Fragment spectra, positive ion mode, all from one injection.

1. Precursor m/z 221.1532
67.0546	277	C5H7+
69.0702	94	C5H9+
79.0545	247	C6H7+
81.0701	245	C6H9+
91.0542	295	C7H7+
93.0700	999	C7H9+
94.0731	98
95.0856	269	C7H11+
105.0700	179	C8H9+
107.0856	244	C8H11+
109.1014	145	C8H13+
119.0858	349	C9H11+
121.1013	327
123.0806	104	C8H11O+ (C6H10O lost)
137.0965	129	C9H13O+ (C5H8O lost)
149.0235	950
161.1327	227	C12H17+ (C2H4O2 lost)
175.1486	199	C13H19+ (CH2O2 lost)
177.0548	226
185.1329	158	C14H17+ (2 H2O lost)
203.1434	246	C14H19O+ (H2O lost)
221.1533	434	precursor
Result: The ion is C14H21O2+. It comes off at 266 s.

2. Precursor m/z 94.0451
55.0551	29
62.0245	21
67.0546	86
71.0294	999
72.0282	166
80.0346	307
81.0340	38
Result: No confident match or formula. It comes off at 267 s.

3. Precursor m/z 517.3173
81.0700	250	C6H9+
95.0856	439	C7H11+
107.0857	363	C8H11+
109.1013	276	C8H13+
111.0806	340
119.0857	366	C9H11+
121.1014	606
133.1015	352	C10H13+
145.1015	361	C11H13+
147.1171	347	C11H15+
159.1169	421	C12H15+
161.1326	353	C12H17+
173.1327	678	C13H17+
175.1483	999	C13H19+
187.1484	597	C14H19+
191.1433	310	C13H19O+
215.1433	334	C15H19O+
221.1538	280	C14H21O2+
233.1537	267	C15H21O2+
407.2951	307	C28H39O2+
435.2913	290	C29H39O3+ (CH6O4 lost)
453.3007	402	C29H41O4+ (CH2O2 + H2O lost)
Result: Level 3: related to the [M+H]+ ion of ilexgeninA, CC1CCC2(C(=O)O)CCC3(C)C(=CCC4C5(C)CCC(O)C(C)(C(=O)O)C5CCC43C)C2C1(C)O, with +O -H2 (+13.9793 Da). Likely C30H44O7, observed as [M+H]+. Most simply CH2 oxidized to a carbonyl, position undetermined. The link is tentative. It comes off at 266 s.

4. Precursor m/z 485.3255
81.0700	421	C6H9+
95.0855	739	C7H11+
107.0856	571	C8H11+
109.1013	510	C8H13+
119.0857	672	C9H11+
121.1014	559
133.1014	433	C10H13+
135.1171	345	C10H15+
145.1014	611	C11H13+
147.1170	633	C11H15+
159.1169	743	C12H15+
161.1325	791	C12H17+
171.1169	386	C13H15+
173.1326	999	C13H17+
175.1484	596	C13H19+
185.1328	513
187.1484	969	C14H19+
199.1486	360	C15H19+
201.1642	532	C15H21+
219.1381	457	C14H19O2+
233.1536	618	C15H21O2+
247.1693	456	C16H23O2+
Result: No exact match. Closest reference: Asiatic Acid, CC1CCC2(C(=O)O)CCC3(C)C(=CCC4C5(C)CC(O)C(O)C(C)(CO)C5CCC43C)C2C1C ([M+H-H2O]+ 471.3469), shifted by +13.9793 (+O -H2). That gives C30H45O5+. Probably CH2 oxidized to a carbonyl; the site is not known. The scaffold is a hypothesis. It comes off at 266 s.

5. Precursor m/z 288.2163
67.0552	226	C5H7+
69.0703	405	C5H9+
81.0702	802	C6H9+
83.0865	255	C6H11+
85.0658	220	C5H9O+
93.0708	347	C7H9+
95.0857	999	C7H11+
97.1023	261	C7H13+
105.0700	377	C8H9+
107.0869	318	C8H11+
109.1016	551	C8H13+
119.0871	317
121.1024	270
123.1185	245
133.1031	344
135.1185	289
145.1033	226
147.1172	514	C11H15+
149.1330	360	C11H17+
159.1191	287
161.1347	260
229.1471	295
Result: The ion is C15H30NO4+. It comes off at 268 s.

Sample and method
Organism: Mus musculus
MS platform: Q Exactive
Preparation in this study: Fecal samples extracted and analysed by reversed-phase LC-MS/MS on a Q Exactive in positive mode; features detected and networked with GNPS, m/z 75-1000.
Run details: genotype: Ldlr knockout; method: RPLC positive mode Q Exactive; material: feces; time: age 10 weeks; health: obstructive sleep apnea model; medium: high-fat diet; treatment: intermittent hypoxia and hypercapnia
Study: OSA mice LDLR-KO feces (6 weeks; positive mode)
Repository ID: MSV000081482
